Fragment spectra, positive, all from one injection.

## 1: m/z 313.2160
Tall, > 25 %:
225.1638 [C17H21+ (loss of C4H8O2)], 267.2105 [C20H27+ (loss of CH2O2)], 313.2167 [precursor]
Medium, 5–25 %:
115.0754 [C6H11O2+], 147.1173 [C11H15+], 173.1326 [C13H17+], 211.1486 [C16H19+], 253.1583 [C18H21O+ (loss of C3H8O)], 295.2039
Short, ≤ 5 %:
74.0970, 169.1019, 171.1164, 185.1330, 199.1483 [C15H19+]
Assignment: Composition C21H29O2+; not identified further. Likely class: Prenol lipids. Retention 571 s.

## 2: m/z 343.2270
Tall, > 25 %:
225.1641 [C17H21+], 297.2216 [C21H29O+ (loss of CH2O2)], 325.2165 [C22H29O2+ (loss of H2O)], 343.2281 [precursor]
Medium, 5–25 %:
169.1018 [C13H13+], 177.1278 [C12H17O+], 253.1585 [C18H21O+ (loss of C4H10O2)], 279.2099, 297.1846 [C20H25O2+ (loss of C2H6O)], 303.3173, 307.2057 [C22H27O+ (loss of 2 H2O)], 325.2550
Short, ≤ 5 %:
203.1422, 313.8700
Assignment: Composition C22H31O3+; not identified further. Retention 502 s.

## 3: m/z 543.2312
Tall, > 25 %:
186.0165 [C8H5NNaO3+], 380.2041 [C18H31NNaO6+], 543.2308 [precursor]
Medium, 5–25 %:
124.0367 [C4H7NNaO2+], 279.1571 [C14H24NaO4+], 287.0635 [C12H12N2NaO5+]
Short, ≤ 5 %:
95.0617, 205.0524, 459.9196, 470.9795
Assignment: Antimycin A3, CCCCC1C(=O)OC(C)C(NC(=O)c2cccc(NC=O)c2O)C(=O)OC(C)C1OC(=O)CC(C)C or a close isomer (C26H36N2O9, [M+Na]+). Likely class: Benzene and substituted derivatives. Retention 576 s.
Ranked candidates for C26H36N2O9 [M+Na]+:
  Antimycin A3, CCCCC1C(=O)OC(C)C(NC(=O)c2cccc(NC=O)c2O)C(=O)OC(C)C1OC(=O)CC(C)C 37%
  Antimycin A3a 2'R-epimer, CCCCC1C(=O)OC(C)C(NC(=O)c2cccc(NC=O)c2O)C(=O)OC(C)C1OC(=O)C(C)CC 6%
  CCCCOC1C(C)OC(=O)C(NC(=O)c2cccc(NC=O)c2O)C(C)OC(=O)C1CCC1COC1 6%
  CCCCC1C(=O)OC(C)C(NC(=O)c2ccc(NC=O)c(O)c2)C(=O)OC(C)C1OC(=O)C(C)(C)C 4%
  none of these 47%

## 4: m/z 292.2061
Tall, > 25 %:
141.0699 [C11H9+], 292.2063 [precursor]
Medium, 5–25 %:
93.0704 [C7H9+], 219.7607
Short, ≤ 5 %:
150.1276, 150.8098, 170.0970, 195.7827
Assignment: Composition C21H26N+; not identified further. Likely class: Naphthalenes. Retention 522 s.

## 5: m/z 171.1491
Tall, > 25 %:
72.0450 [C3H6NO+ (loss of C6H13N)], 89.0714 [C3H9N2O+ (loss of C6H10)], 171.1494 [precursor]
Medium, 5–25 %:
83.0861 [C6H11+ (loss of C3H8N2O)], 130.9665, 142.1465, 143.0853, 148.9771
Short, ≤ 5 %:
89.9402, 100.1123 [C6H14N+ (loss of C3H5NO)], 107.9508, 126.9556, 144.9657, 156.0936
Assignment: Ion C9H19N2O+, likely [M+H]+ of C9H18N2O; structure open. Retention 476 s.
Ranked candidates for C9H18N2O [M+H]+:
  3-Cyclohexyl-1,1-dimethylurea, CN(C)C(=O)NC1CCCCC1 27%
  none of these 73%

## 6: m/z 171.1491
Tall, > 25 %:
72.0450 [C3H6NO+ (loss of C6H13N)], 89.0714 [C3H9N2O+ (loss of C6H10)], 171.1492 [precursor]
Medium, 5–25 %:
83.0860 [C6H11+ (loss of C3H8N2O)], 130.9665, 148.9771
Short, ≤ 5 %:
55.0551, 89.9402, 100.1125, 126.9556, 129.9525, 142.1463, 144.9661, 147.9643
Assignment: Ion C9H19N2O+, likely [M+H]+ of C9H18N2O; structure open. Retention 556 s.
Ranked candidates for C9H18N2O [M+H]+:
  3-Cyclohexyl-1,1-dimethylurea, CN(C)C(=O)NC1CCCCC1 28%
  none of these 72%

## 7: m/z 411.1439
Tall, > 25 %:
167.0704 [C9H11O3+], 257.0807 [C15H13O4+], 365.1386 [C22H21O5+ (loss of CH2O2)]
Medium, 5–25 %:
139.0753 [C8H11O2+], 208.0727 [C11H12O4+•], 209.0768, 393.1334 [C23H21O6+ (loss of H2O)]
Short, ≤ 5 %:
191.0343 [C10H7O4+], 227.0703, 229.0520, 411.1436 [precursor]
Assignment: Ion C23H23O7+, likely [M+H]+ of C23H22O7; structure open. Retention 550 s.
Ranked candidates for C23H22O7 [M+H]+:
  Tephrosin, COc1cc2c(cc1OC)C1(O)C(=O)c3ccc4c(c3OC1CO2)C=CC(C)(C)O4 28%
  alpha-Toxicarol, COc1cc2c(cc1OC)C1C(=O)c3c(O)cc4c(c3OC1CO2)C=CC(C)(C)O4 12%
  [IIN-based: Match], C=C(C)C1Cc2c(ccc3c2OC2COc4cc(OC)c(OC)cc4C2(O)C3=O)O1 9%
  COc1cc2c(cc1OC)C1C(=O)c3ccc4c(c3OC1C(O)O2)C=CC(C)(C)O4 8%
  Sarcolobine, COc1cc2c(cc1OC)C1(O)C(=O)c3ccc4c(c3OC1CO2)C1C(O4)C1(C)C 7%
  none of these 36%

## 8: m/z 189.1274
Tall, > 25 %:
143.0856 [C11H11+ (loss of C2H6O)], 145.1012 [C11H13+ (loss of C2H4O)], 161.0962 [C11H13O+ (loss of C2H4)], 189.1274 [precursor]
Medium, 5–25 %:
105.0703 [C8H9+ (loss of C5H8O)], 117.0700 [C9H9+ (loss of C4H8O)], 119.0858 [C9H11+ (loss of C4H6O)], 131.0855 [C10H11+ (loss of C3H6O)], 133.1015 [C10H13+ (loss of C3H4O)], 147.0805 [C10H11O+ (loss of C3H6)], 147.1170 [C11H15+ (loss of C2H2O)], 161.1320 [C12H17+ (loss of CO)], 171.0804, 171.1168 [C13H15+ (loss of H2O)]
Assignment: Composition C13H17O+; not identified further. Retention 474 s.

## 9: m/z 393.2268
Tall, > 25 %:
95.0496 [C6H7O+], 95.0860 [C7H11+], 113.0600 [C6H9O2+], 113.0963 [C7H13O+], 141.0546 [C7H9O3+], 175.1481 [C13H19+], 191.1429 [C13H19O+], 201.1273 [C14H17O+], 203.1430 [C14H19O+], 219.1380 [C14H19O2+], 297.1681, 315.1954 [C20H27O3+ (loss of C2H6O3)], 375.2162 [C22H31O5+ (loss of H2O)], 393.2267 [precursor]
Assignment: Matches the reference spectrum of Forskolin. Formula C22H34O7, ion [M+H-H2O]+, structure C=CC1(C)CC(=O)C2(O)C(C)(O1)C(OC(C)=O)C(O)C1C(C)(C)CCC(O)C12C. Isomers are not excluded. Retention 553 s.

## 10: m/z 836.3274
Tall, > 25 %:
105.0338 [C7H5O+], 122.0602 [C7H8NO+], 240.1017 [C15H14NO2+], 286.1071 [C16H16NO4+], 309.1481 [C20H21O3+], 327.1587 [C20H23O4+]
Medium, 5–25 %:
159.0805 [C11H11O+], 263.1427 [C19H19O+], 268.0966 [C16H14NO3+], 281.1531 [C19H21O2+], 291.1376 [C20H19O2+], 369.1695 [C22H25O5+], 387.1798 [C22H27O6+], 509.2159 [C29H33O8+]
Assignment: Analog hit: Taxol | CC(=O)OC1=C2C(C)C(OC(=O)C(O)C(NC(=O)c3ccccc3)c3ccccc3)CC(O)(C(OC(=O)c3ccccc3)C3C4(OC(C)=O)COC4CC(O)C3(C)C1=O)C2(C)C | [M+H]+ | delta -18.0106 | -H2O. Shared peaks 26, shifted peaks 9. Ion formula C47H50NO13+. Suggests water lost: an anhydro form, or an in-source dehydration ion of the same compound. The scaffold is a hypothesis. Retention 565 s.

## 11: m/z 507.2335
Tall, > 25 %:
155.1067 [C9H15O2+], 164.0343 [C8H6NO3+], 247.0717 [C12H11N2O4+]
Medium, 5–25 %:
182.0451 [C8H8NO4+], 219.0769 [C11H11N2O3+], 243.1585 [C13H23O4+], 265.0815 [C12H13N2O5+]
Short, ≤ 5 %:
107.9403, 214.2152, 303.3004
Assignment: Ion C25H35N2O9+, likely [M+H]+ of C25H34N2O9; structure open. Retention 560 s.
Ranked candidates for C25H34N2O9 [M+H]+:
  Antimycin A4a, CCCCC1C(=O)OC(C)C(NC(=O)c2cccc(NC=O)c2O)C(=O)OC(C)C1OC(=O)C(C)C 12%
  Antimycin A4, CCCCC1C(=O)OC(C)C(NC(=O)c2cccc(NC=O)c2O)C(=O)OC(C)C1OC(=O)CCC 11%
  none of these 77%

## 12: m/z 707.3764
Tall, > 25 %:
252.1343 [C12H18N3O3+], 369.2129 [C17H29N4O5+], 420.2237 [C20H30N5O5+], 438.2343 [C20H32N5O6+]
Medium, 5–25 %:
114.0552 [C5H8NO2+], 183.1129 [C9H15N2O2+], 254.1497 [C12H20N3O3+], 270.1470, 272.1601 [C12H22N3O4+], 339.1709 [C20H23N2O3+], 436.2228 [C25H30N3O4+], 521.2755 [C29H37N4O5+], 592.3124 [C32H42N5O6+], 707.3755 [precursor]
Assignment: Ion C37H51N6O8+, likely [M+H]+ of C37H50N6O8; structure open. Likely class: Peptidomimetics. Retention 572 s.

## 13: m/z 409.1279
Tall, > 25 %:
181.0495 [C9H9O4+], 213.0909 [C14H13O2+], 241.0857 [C15H13O3+], 259.0963 [C15H15O4+], 365.1383 [C22H21O5+ (loss of CO2)], 409.1282 [precursor]
Medium, 5–25 %:
229.0858 [C14H13O3+], 349.1062, 377.1017 [C22H17O6+ (loss of CH4O)], 381.1331 [C22H21O6+ (loss of CO)], 391.1184 [C23H19O6+ (loss of H2O)]
Short, ≤ 5 %:
194.0573, 203.0704 [C12H11O3+], 207.0645 [C11H11O4+]
Assignment: Ion C23H21O7+, likely [M+H]+ of C23H20O7; structure open. Retention 559 s.
Ranked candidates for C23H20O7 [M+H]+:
  COc1cc2c(cc1OC)Oc1c(oc3c4c(ccc3c1=O)OC(C)(C)C=C4)CO2 8%
  C=C(C)C1Cc2c(ccc3c(=O)c4c(oc23)COc2cc(OC)c(OC)cc2O4)O1 3%
  COC1=CC(=O)C2(C=C1OC)OCC1Oc3c(ccc4c3C#CC(C)(C)O4)C(=O)C12 (in silico) 3%
  none of these 86%

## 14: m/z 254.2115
Tall, > 25 %:
81.0705 [C6H9+], 90.9772, 95.0860 [C7H11+], 109.1015 [C8H13+], 121.1012 [C9H13+], 135.1170 [C10H15+], 201.1639 [C15H21+ (loss of 2 H2O + NH3)], 237.1850 [C15H25O2+ (loss of NH3)], 254.2120 [precursor]
Medium, 5–25 %:
67.0549 [C5H7+], 97.1015 [C7H13+], 123.1169 [C9H15+], 191.1793 [C14H23+ (loss of CH5NO2)], 219.1740 [C15H23O+ (loss of H2O + NH3)]
Assignment: Composition C15H28NO2+; not identified further. Retention 523 s.

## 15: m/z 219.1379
Tall, > 25 %:
219.1379 [precursor]
Medium, 5–25 %:
119.0858 [C9H11+], 133.1013 [C10H13+ (loss of C4H6O2)], 159.1168 [C12H15+ (loss of C2H4O2)], 163.0754 [C10H11O2+ (loss of C4H8)], 173.1326 [C13H17+ (loss of CH2O2)], 175.1482 [C13H19+ (loss of CO2)], 177.1275 [C12H17O+ (loss of C2H2O)], 191.1430 [C13H19O+ (loss of CO)], 201.1275 [C14H17O+ (loss of H2O)]
Short, ≤ 5 %:
95.0860 [C7H11+], 121.1013 [C9H13+ (loss of C5H6O2)], 161.0962 [C11H13O+ (loss of C3H6O)], 177.0911 [C11H13O2+ (loss of C3H6)]
Assignment: Composition C14H19O2+; not identified further. Retention 553 s.

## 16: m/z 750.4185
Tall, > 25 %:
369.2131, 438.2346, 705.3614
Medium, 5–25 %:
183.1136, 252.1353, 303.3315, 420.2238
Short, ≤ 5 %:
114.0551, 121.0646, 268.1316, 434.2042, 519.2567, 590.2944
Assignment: Not annotated. Retention 561 s.

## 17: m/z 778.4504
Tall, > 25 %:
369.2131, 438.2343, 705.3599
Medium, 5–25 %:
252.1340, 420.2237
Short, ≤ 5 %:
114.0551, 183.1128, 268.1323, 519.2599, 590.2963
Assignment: Not annotated. Retention 547 s.

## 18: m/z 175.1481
Tall, > 25 %:
119.0857 [C9H11+ (loss of C4H8)], 133.1012 [C10H13+ (loss of C3H6)], 175.1481 [precursor]
Medium, 5–25 %:
147.1167 [C11H15+ (loss of C2H4)]
Short, ≤ 5 %:
69.0705 [C5H9+], 105.0702 [C8H9+ (loss of C5H10)], 147.0806, 160.1246
Assignment: Composition C13H19+; not identified further. Retention 553 s.

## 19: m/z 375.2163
Tall, > 25 %:
95.0496 [C6H7O+], 191.1430 [C13H19O+], 201.1273 [C14H17O+], 375.2162 [precursor]
Medium, 5–25 %:
67.0549 [C5H7+], 83.0497 [C5H7O+], 173.1326 [C13H17+], 175.1481 [C13H19+], 193.1587 [C13H21O+], 219.1379 [C14H19O2+], 241.1950 [C18H25+], 269.1898 [C19H25O+], 297.1848 [C20H25O2+ (loss of C2H6O3)], 315.1953 [C20H27O3+ (loss of C2H4O2)]
Assignment: Composition C22H31O5+; not identified further. Likely class: Prenol lipids. Retention 552 s.

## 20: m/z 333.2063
Tall, > 25 %:
333.2050 [precursor]
Medium, 5–25 %:
159.1172 [C12H15+], 173.1325 [C13H17+], 199.1466, 203.1063 [C13H15O2+], 241.1938, 243.2104 [C18H27+ (loss of C2H2O4)], 259.2061 [C18H27O+ (loss of C2H2O3)], 269.1908 [C19H25O+ (loss of CH2O2 + H2O)], 287.2003 [C19H27O2+ (loss of CH2O2)], 304.9235, 315.1957 [C20H27O3+ (loss of H2O)]
Short, ≤ 5 %:
59.0495 [C3H7O+], 197.1960
Assignment: Ion C20H29O4+, likely [M+H]+ of C20H28O4; structure open. Retention 486 s.

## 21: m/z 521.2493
Tall, > 25 %:
155.1067 [C9H15O2+], 164.0341 [C8H6NO3+], 247.0713 [C12H11N2O4+], 265.0816 [C12H13N2O5+]
Medium, 5–25 %:
136.0394 [C7H6NO2+], 182.0443 [C8H8NO4+], 217.0822, 219.0768 [C11H11N2O3+], 257.1746 [C14H25O4+]
Short, ≤ 5 %:
79.9756, 90.0666, 198.1450, 303.3113, 324.1474
Assignment: C26H36N2O9, [M+H]+: Antimycin A3 or an isomer (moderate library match). C(=O)(NC1C(=O)OC(C)C(OC(=O)CC(C)C)C(CCCC)C(=O)OC1C)c1cccc(NC=O)c1O. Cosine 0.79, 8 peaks. Retention 576 s.

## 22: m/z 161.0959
Tall, > 25 %:
161.0962 [precursor]
Medium, 5–25 %:
105.0703 [C8H9+ (loss of C3H4O)], 133.0650 [C9H9O+ (loss of C2H4)], 133.1013 [C10H13+ (loss of CO)]
Short, ≤ 5 %:
69.0341 [C4H5O+ (loss of C7H8)], 91.0548 [C7H7+ (loss of C4H6O)], 93.0703 [C7H9+ (loss of C4H4O)], 115.0549 [C9H7+ (loss of C2H6O)], 119.0856 [C9H11+ (loss of C2H2O)], 119.9571, 121.0651 [C8H9O+ (loss of C3H4)], 137.9868, 143.0856 [C11H11+ (loss of H2O)], 146.0727 [C10H10O+•]
Assignment: Composition C11H13O+; not identified further. Retention 564 s.

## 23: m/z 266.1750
Tall, > 25 %:
185.1325 [C14H17+ (loss of CH7NO3)], 231.1379 [C15H19O2+ (loss of H2O + NH3)]
Medium, 5–25 %:
143.0855 [C11H11+], 145.1012 [C11H13+], 157.1012 [C12H13+], 159.1166 [C12H15+], 173.0958 [C12H13O+ (loss of C3H11NO2)], 175.0751, 189.1272 [C13H17O+ (loss of C2H7NO2)], 195.1166 [C15H15+ (loss of H9NO3)], 203.1431 [C14H19O+ (loss of CH5NO2)], 213.1271 [C15H17O+ (loss of 2 H2O + NH3)], 249.1484 [C15H21O3+ (loss of NH3)], 266.1744 [precursor]
Assignment: Ion C15H24NO3+, likely [M+NH4]+ of C15H20O3; structure open. Likely class: Prenol lipids. Retention 474 s.
Ranked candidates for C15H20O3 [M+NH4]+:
  parthenolide, C=C1C(=O)OC2C1CCC(C)=CCCC1(C)OC21 25%
  C=C1C(=O)OC2CC(C)C(CCC(C)=O)=CCC12 4%
  none of these 71%

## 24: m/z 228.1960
Tall, > 25 %:
81.0704 [C6H9+], 83.0861 [C6H11+], 95.0860 [C7H11+], 97.1016 [C7H13+], 109.1015 [C8H13+], 175.1482 [C13H19+ (loss of 2 H2O + NH3)], 193.1588 [C13H21O+ (loss of H2O + NH3)], 228.1955 [precursor]
Medium, 5–25 %:
69.0706 [C5H9+], 111.0808 [C7H11O+], 119.0856 [C9H11+], 133.1013 [C10H13+ (loss of C3H13NO2)], 151.1481 [C11H19+ (loss of C2H7NO2)], 211.1693 [C13H23O2+ (loss of NH3)]
Assignment: Composition C13H26NO2+; not identified further. Likely class: Fatty Acyls. Retention 451 s.

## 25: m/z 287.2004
Tall, > 25 %:
287.2003 [precursor]
Medium, 5–25 %:
95.0496 [C6H7O+], 119.0857 [C9H11+], 133.1012 [C10H13+], 175.1482 [C13H19+], 187.1481 [C14H19+], 191.1430 [C13H19O+ (loss of C6H8O)], 203.1431 [C14H19O+ (loss of C5H8O)], 219.1379 [C14H19O2+ (loss of C5H8)], 231.1380 [C15H19O2+ (loss of C4H8)], 241.1949 [C18H25+ (loss of CH2O2)], 259.2054 [C18H27O+ (loss of CO)], 269.1898 [C19H25O+ (loss of H2O)]
Short, ≤ 5 %:
109.1015 [C8H13+]
Assignment: Composition C19H27O2+; not identified further. Retention 554 s.

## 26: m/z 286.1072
Tall, > 25 %:
105.0338 [C7H5O+ benzoyl], 122.0602 [C7H8NO+ (*NC(=O)c1ccccc1)]
Medium, 5–25 %:
91.0547 [C7H7+ benzyl/tropylium], 136.0758 [C8H10NO+], 240.1018 [C15H14NO2+ (loss of CH2O2)], 286.1076 [precursor]
Short, ≤ 5 %:
106.0653 [C7H8N+], 118.0654 [C8H8N+], 119.0494 [C8H7O+], 210.0910 [C14H12NO+ (*C(NC(=O)c1ccccc1)c1ccccc1)]
Assignment: Level 2: N-Benzoyl-(2R,3S)-3-phenylisoserine | C16H15NO4 | [M+H]+ | O=C(NC(c1ccccc1)C(O)C(=O)O)c1ccccc1. Class: Benzene and substituted derivatives. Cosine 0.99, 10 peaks. Retention 566 s.

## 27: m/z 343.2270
Tall, > 25 %:
225.1639 [C17H21+], 297.2212 [C21H29O+ (loss of CH2O2)], 343.2271 [precursor]
Medium, 5–25 %:
169.1014 [C13H13+], 201.1265, 225.1417, 253.1584 [C18H21O+ (loss of C4H10O2)], 279.2104 [C21H27+ (loss of CH2O2 + H2O)], 325.2158 [C22H29O2+ (loss of H2O)]
Short, ≤ 5 %:
141.1012, 181.1609
Assignment: Composition C22H31O3+; not identified further. Retention 454 s.

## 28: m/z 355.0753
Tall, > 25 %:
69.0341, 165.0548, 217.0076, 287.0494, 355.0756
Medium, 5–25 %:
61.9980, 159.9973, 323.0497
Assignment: Unknown. Retention 477 s.

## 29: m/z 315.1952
Tall, > 25 %:
83.0497 [C5H7O+], 315.1952 [precursor]
Medium, 5–25 %:
95.0496 [C6H7O+], 119.0857 [C9H11+], 175.1481 [C13H19+], 191.1430 [C13H19O+], 203.1430 [C14H19O+], 219.1379 [C14H19O2+ (loss of C6H8O)], 231.1376 [C15H19O2+ (loss of C5H8O)], 245.1169 [C15H17O3+ (loss of C5H10)], 247.1327 [C15H19O3+ (loss of C5H8)], 269.1897 [C19H25O+ (loss of CH2O2)], 287.2003 [C19H27O2+ (loss of CO)], 297.1848 [C20H25O2+ (loss of H2O)]
Assignment: Composition C20H27O3+; not identified further. Retention 552 s.

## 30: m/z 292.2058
Tall, > 25 %:
141.0699 [C11H9+], 292.2060 [precursor]
Medium, 5–25 %:
93.0702 [C7H9+]
Short, ≤ 5 %:
121.1018, 150.1270, 170.0963 [C12H12N+], 261.1629
Assignment: Composition C21H26N+; not identified further. Likely class: Naphthalenes. Retention 463 s.

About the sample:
Acquired on: Q Exactive HF
Preparation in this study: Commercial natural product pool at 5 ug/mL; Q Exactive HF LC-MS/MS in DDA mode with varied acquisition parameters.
Method: DDA, NCE 20
Material: commercial natural products pool
Dose: 5 ug/mL
Study: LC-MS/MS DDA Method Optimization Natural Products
Tags: Natural compounds, Parameters, DDA
